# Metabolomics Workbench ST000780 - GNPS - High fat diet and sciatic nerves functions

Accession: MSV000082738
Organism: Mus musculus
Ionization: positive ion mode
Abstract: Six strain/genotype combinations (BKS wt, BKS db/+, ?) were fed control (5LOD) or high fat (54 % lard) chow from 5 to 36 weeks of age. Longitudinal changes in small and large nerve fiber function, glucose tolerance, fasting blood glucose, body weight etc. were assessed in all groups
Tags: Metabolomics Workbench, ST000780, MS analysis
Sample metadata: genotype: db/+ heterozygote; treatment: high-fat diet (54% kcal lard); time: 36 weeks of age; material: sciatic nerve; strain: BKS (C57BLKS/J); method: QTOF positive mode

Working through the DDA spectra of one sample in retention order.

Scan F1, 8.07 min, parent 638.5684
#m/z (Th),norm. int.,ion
339.2877,999,C21H39O3+
603.5281,808,
638.5658,155,precursor
621.5410,123,
265.2520,45,C18H33O+
Annotation: Ion C39H76NO5+, likely [M+NH4]+ of C39H72O5; structure open. Estimated probability 1.00.

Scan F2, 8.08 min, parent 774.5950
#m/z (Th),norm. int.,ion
633.5766,999,
184.0735,173,C5H15NO4P+
Annotation: Ion formula C43H85NO8P+; adduct and structure open. Estimated probability 0.96.

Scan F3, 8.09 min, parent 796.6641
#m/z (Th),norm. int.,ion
796.6591,999,precursor
616.5988,283,C45H76+•
264.2674,139,C18H34N+
634.6075,89,C45H78O+•
618.6157,53,C41H80NO2+
604.5967,37,C44H76+•
252.2671,19,C17H34N+
370.3672,12,C23H48NO2+
282.2798,11,
Annotation: hexosylceramide; HexCer 18:1;O2/23:1; C47H89NO8; [M+H]+.

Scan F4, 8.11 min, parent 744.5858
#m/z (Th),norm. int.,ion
744.5873,999,precursor
339.2882,475,C21H39O3+
406.3057,260,C21H45NO4P+
603.5661,207,
353.3036,80,C22H41O3+
392.2923,30,C20H43NO4P+
100.1123,29,C6H14N+
184.0724,29,C5H15NO4P+
462.2939,28,
321.3146,27,C22H41O+
726.5719,21,
308.3312,16,
Annotation: Ion formula C42H83NO7P+; adduct and structure open. Estimated probability 0.99.

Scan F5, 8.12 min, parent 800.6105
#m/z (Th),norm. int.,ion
659.5930,999,
800.6169,581,precursor
782.6694,484,
620.6196,165,
602.5983,78,
264.2681,64,C18H34N+
265.2710,53,
619.6177,42,
Annotation: Lipid: PE 40:2 (C45H86NO8P, [M+H]+). Sum composition; the individual chains are not resolved.

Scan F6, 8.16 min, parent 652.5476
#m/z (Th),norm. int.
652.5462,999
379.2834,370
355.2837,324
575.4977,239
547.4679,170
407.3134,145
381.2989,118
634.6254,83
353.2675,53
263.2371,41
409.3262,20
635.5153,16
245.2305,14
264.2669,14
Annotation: Unknown.

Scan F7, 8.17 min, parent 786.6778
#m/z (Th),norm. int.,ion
624.6234,999,C44H80O+•
606.6133,646,C44H78+•
786.6716,456,
284.2938,60,C18H38NO+
184.0728,42,
588.6020,33,
340.3555,31,C22H46NO+
768.6642,31,
302.3027,31,
Annotation: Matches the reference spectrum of HexCer 40:0;O2: C46H91NO8, ion [M+H]+. Sum composition; the individual chains are not resolved.

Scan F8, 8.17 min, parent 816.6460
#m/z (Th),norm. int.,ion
816.6451,999,precursor
184.0737,318,C5H15NO4P+
654.6346,257,
636.6246,160,
781.6697,58,
185.0764,53,
814.0319,52,
799.6793,44,
125.0010,25,C2H6O4P+
798.6697,24,
619.6172,19,C45H79+
618.6127,18,
184.9631,11,
86.0985,11,
Annotation: PC 38:1, C46H90NO8P, [M+H]+; phosphatidylcholine by its class-specific fragments.

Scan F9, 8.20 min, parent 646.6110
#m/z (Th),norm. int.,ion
628.5998,999,C42H78NO2+
629.5463,367,
262.2530,268,C18H32N+
264.2683,217,C18H34N+
287.2366,146,C20H31O+
611.5372,146,
361.2735,120,
610.5874,119,
269.2254,72,C20H29+
203.1794,41,C15H23+
280.2634,40,C18H34NO+
282.2797,34,
342.3092,31,
Annotation: Ion C42H80NO3+, likely [M+H]+ of C42H79NO3; structure open. Estimated probability 0.95.

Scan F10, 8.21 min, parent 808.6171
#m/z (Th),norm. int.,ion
808.6157,999,precursor
417.3346,436,C27H45O3+
392.2907,166,C20H43NO4P+
667.5957,152,
790.6304,36,
540.3414,30,
307.2988,18,C21H39O+
389.3018,18,
Annotation: C47H86NO7P, [M+H]+: PE O-42:5 or an isomer (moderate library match). Only the total of carbons and double bonds is known.

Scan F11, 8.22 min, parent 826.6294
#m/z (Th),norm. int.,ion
685.6067,999,
808.6838,891,
646.6331,265,C46H80N+
628.6227,99,C39H82NO4+
264.2675,77,C18H34N+
645.6324,75,
265.2702,59,
664.6472,57,
644.6277,36,
184.0732,35,
Annotation: Ion C47H89NO8P+, likely [M+H]+ of C47H88NO8P; structure open. Estimated probability 0.91.

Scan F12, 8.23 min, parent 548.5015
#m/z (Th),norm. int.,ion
419.3503,999,C27H47O3+
475.4121,861,C31H55O3+
149.0600,706,C9H9O2+
548.5010,467,precursor
167.0703,388,C9H11O3+
107.0502,250,C7H7O+
531.4754,192,C35H63O3+
163.1120,139,C11H15O+
219.1736,78,C15H23O+
205.1214,72,C13H17O2+
Annotation: Ion formula C35H66NO3+; adduct and structure open. Estimated probability 1.00.

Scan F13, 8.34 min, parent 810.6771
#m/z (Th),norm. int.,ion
810.6732,999,precursor
630.6133,550,C46H78+•
648.6254,228,C42H82NO3+
264.2680,215,C18H34N+
632.6309,123,C42H82NO2+
618.6144,96,C45H78+•
792.6656,67,
252.2681,42,C17H34N+
384.3821,35,C24H50NO2+
282.2782,27,C18H36NO+
808.0726,26,
Annotation: [M+H]+ of HexCer 18:1;O2/24:1, C48H91NO8 (rule-based lipid annotation).

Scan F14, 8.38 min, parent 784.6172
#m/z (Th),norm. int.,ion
784.6147,999,precursor
395.3511,422,C25H47O3+
390.2755,190,C20H41NO4P+
643.5972,189,
393.3349,102,C25H45O3+
766.6470,60,
392.2925,42,
339.2893,40,C21H39O3+
518.3560,32,
446.3369,27,C24H49NO4P+
604.5978,18,
Annotation: C45H86NO7P, [M+H]+: PE O-40:3 or an isomer (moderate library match).

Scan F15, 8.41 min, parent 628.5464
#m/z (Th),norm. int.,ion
628.5489,999,precursor
355.2827,858,C21H39O4+
523.4722,319,C33H63O4+
383.3161,252,C23H43O4+
551.5030,183,C35H67O4+
239.2364,44,C16H31O+
313.2791,40,
341.3081,30,
Annotation: Lipid: TG 34:0 (C37H70O6, [M+NH4]+). Sum composition; the individual chains are not resolved.

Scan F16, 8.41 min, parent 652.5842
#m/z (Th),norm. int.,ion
634.6355,999,
617.5471,949,C40H73O4+
652.5842,471,precursor
355.3192,292,C22H43O3+
337.2744,226,C21H37O3+
265.2725,208,
339.2888,182,C21H39O3+
353.3052,175,C22H41O3+
264.2693,169,C18H34N+
616.6275,122,
266.2750,87,
635.5556,83,
351.2903,42,C22H39O3+
341.3067,37,
Annotation: diacylglycerol; DG 37:2; C40H74O5; [M+NH4]+.

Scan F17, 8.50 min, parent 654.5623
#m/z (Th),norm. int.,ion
654.5629,999,precursor
381.2981,694,C23H41O4+
549.4841,404,
355.2830,381,C21H39O4+
577.5146,255,
383.3132,217,
409.3296,182,C25H45O4+
636.6481,27,
265.2529,26,
Annotation: Ion C39H76NO6+, likely [M+NH4]+ of C39H72O6; structure open. Estimated probability 0.99.

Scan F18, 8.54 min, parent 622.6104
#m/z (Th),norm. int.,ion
339.2875,999,C21H39O3+
604.5983,929,
264.2669,437,
622.6013,281,
586.5881,95,
266.2830,69,C18H36N+
282.2769,67,
252.2668,36,
Annotation: [M+H]+ of Cer 18:1;O2/22:0, C40H79NO3 (rule-based lipid annotation). Double-bond positions are not determined.

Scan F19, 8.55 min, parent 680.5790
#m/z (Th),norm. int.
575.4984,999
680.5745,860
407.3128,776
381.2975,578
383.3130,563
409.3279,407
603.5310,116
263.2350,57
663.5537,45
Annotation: No confident match or formula.

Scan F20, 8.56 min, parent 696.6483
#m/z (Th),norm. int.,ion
696.6453,999,precursor
100.1115,362,C6H14N+
678.6654,70,
381.2938,49,
575.4958,44,
407.3190,42,
383.3127,39,
636.4808,31,
575.5263,30,
581.5232,26,
59.0617,25,
409.3262,24,
632.6412,21,
324.2295,19,
Annotation: Ion formula C43H86NO5+; adduct and structure open. Estimated probability 0.93.
Ranked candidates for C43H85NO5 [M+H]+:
  CC(C)CCC(COC(=O)CCCCCCCC(CCCCCCCC(=O)OCC(CCC(C)C)C(C)C)OCCCCN(C)C)C(C)C (0.15)
  none of these (0.85)

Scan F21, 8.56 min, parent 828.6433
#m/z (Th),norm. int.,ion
687.6223,999,
828.6450,568,precursor
810.6855,286,
648.6302,107,C42H82NO3+
630.6162,71,C42H80NO2+
264.2675,34,
Annotation: Lipid PE 42:2 (C47H90NO8P, [M+H]+); chains and positions are not fixed. Estimated probability 0.97.

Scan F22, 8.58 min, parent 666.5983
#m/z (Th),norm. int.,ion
631.5619,999,
666.5986,381,precursor
367.3196,286,C23H43O3+
365.3039,273,C23H41O3+
339.2887,270,C21H39O3+
341.3043,256,C21H41O3+
649.5685,79,
Annotation: Lipid: DG 38:2 (C41H76O5, [M+NH4]+).

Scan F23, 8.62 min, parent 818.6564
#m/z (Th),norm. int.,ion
184.0732,999,C5H15NO4P+
185.0762,272,
816.0789,87,
760.5756,69,
186.0778,45,
125.0000,42,C2H6O4P+
633.5751,37,
Annotation: Fragments are those of a phosphatidylcholine. Mass fits PC 38:0, C46H92NO8P, as [M+H]+. Sum composition; the individual chains are not resolved.

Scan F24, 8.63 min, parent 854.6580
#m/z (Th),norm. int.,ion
854.6571,999,precursor
713.6385,942,
844.6709,105,
846.6789,65,
184.0725,65,C5H15NO4P+
845.6754,60,
Annotation: Formula only (level 4): ion C49H93NO8P+; adduct uncertain.

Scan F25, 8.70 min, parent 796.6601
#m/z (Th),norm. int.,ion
796.6607,999,precursor
523.3967,485,C31H55O6+
497.3812,337,C29H53O6+
577.5120,333,
747.6102,76,C46H83O7+
655.5630,23,
634.6127,20,C41H80NO3+
185.1159,20,
Annotation: Ion C47H90NO8+, likely [M+NH4]+ of C47H86O8; structure open. Likely class: Glycerolipids. Estimated probability 0.97.
Ranked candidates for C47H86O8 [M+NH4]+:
  CCCCCCCCC=CCCCCCCCC(=O)OCC(COC(=O)CCCCCCCCCCCCCCC)OC(=O)CCCCCCCC(=O)OC (in silico) (0.10)
  CCCCCCCCC=CCCCCCCCC(=O)OC(COC(=O)CCCCCCCCCCCCCCC)COC(=O)CCCCCCCC(=O)OC (in silico) (0.08)
  none of these (0.82)

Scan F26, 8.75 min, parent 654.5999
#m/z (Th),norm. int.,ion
619.5611,999,
654.5961,439,precursor
355.3200,418,C22H43O3+
339.2875,411,C21H39O3+
341.3047,94,C21H41O3+
353.3070,76,C22H41O3+
637.5662,60,
Annotation: Head-group and chain ions give diacylglycerol: DG 18:1_19:0, C40H76O5, [M+NH4]+. Chain lengths come from the fragments; sn-positions and double-bond positions are open.

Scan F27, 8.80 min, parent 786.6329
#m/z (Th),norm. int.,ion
786.6284,999,
395.3506,588,C25H47O3+
392.2909,255,C20H43NO4P+
645.6137,207,
397.3657,52,C25H49O3+
518.3555,49,
184.0737,31,C5H15NO4P+
307.2982,27,C21H39O+
768.6255,26,C45H87NO6P+
390.2745,23,
339.2890,20,
Annotation: Level 4: C45H89NO7P+.

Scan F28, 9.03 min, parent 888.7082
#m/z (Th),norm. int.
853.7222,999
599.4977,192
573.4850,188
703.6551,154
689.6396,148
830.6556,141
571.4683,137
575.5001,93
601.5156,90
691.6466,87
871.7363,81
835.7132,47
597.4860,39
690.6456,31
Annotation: No confident match or formula.

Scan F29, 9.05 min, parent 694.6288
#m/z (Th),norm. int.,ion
659.5914,999,
694.6280,621,precursor
395.3504,280,C25H47O3+
339.2881,271,C21H39O3+
397.3666,204,C25H49O3+
579.5307,195,
337.2719,159,C21H37O3+
677.6038,79,C43H81O5+
393.3359,30,
Annotation: Lipid: DG 40:2 (C43H80O5, [M+NH4]+). Only the total of carbons and double bonds is known.

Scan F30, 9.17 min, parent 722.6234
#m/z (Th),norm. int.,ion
722.6250,999,precursor
423.3458,864,C26H47O4+
603.5322,691,C39H71O4+
425.3606,94,C26H49O4+
421.3289,80,C26H45O4+
265.2533,30,
705.5980,29,
Annotation: Ion C44H84NO6+, likely [M+NH4]+ of C44H80O6; structure open. Likely class: Glycerolipids. Estimated probability 0.99.

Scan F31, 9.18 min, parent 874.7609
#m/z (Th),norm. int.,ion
184.0737,999,C5H15NO4P+
689.6416,580,
185.0767,498,
186.0781,220,
871.9083,190,
125.0005,60,C2H6O4P+
872.7017,49,
858.6903,38,
859.6948,35,
Annotation: Level 3: PC O-43:0 | C51H104NO7P | [M+H]+. Sum composition; the individual chains are not resolved.

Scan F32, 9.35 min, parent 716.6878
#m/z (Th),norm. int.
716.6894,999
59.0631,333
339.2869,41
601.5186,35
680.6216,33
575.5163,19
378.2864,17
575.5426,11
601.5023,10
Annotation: Not annotated.

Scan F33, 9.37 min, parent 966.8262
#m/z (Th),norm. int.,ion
948.8173,999,C58H110NO8+
966.8244,482,precursor
548.5403,168,C36H70NO2+
264.2699,106,C18H34N+
530.5226,71,
566.5484,37,
Annotation: Ion C58H112NO9+, likely [M+H]+ of C58H111NO9; structure open. Estimated probability 0.97.
Ranked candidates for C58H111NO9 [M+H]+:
  CCCCCCCCCCCCCC=CC(O)C(COC1OC(CO)C(O)C(O)C1OC(=O)CCCCCCCCCCCCCCC)NC(=O)CCCCCCCCCCCCCCCCC (in silico) (0.17)
  CCCCCCCCCCCCCC=CC(O)C(COC1OC(COC(=O)CCCCCCCCCCCCCCC)C(O)C(O)C1O)NC(=O)CCCCCCCCCCCCCCCCC (in silico) (0.03)
  none of these (0.80)
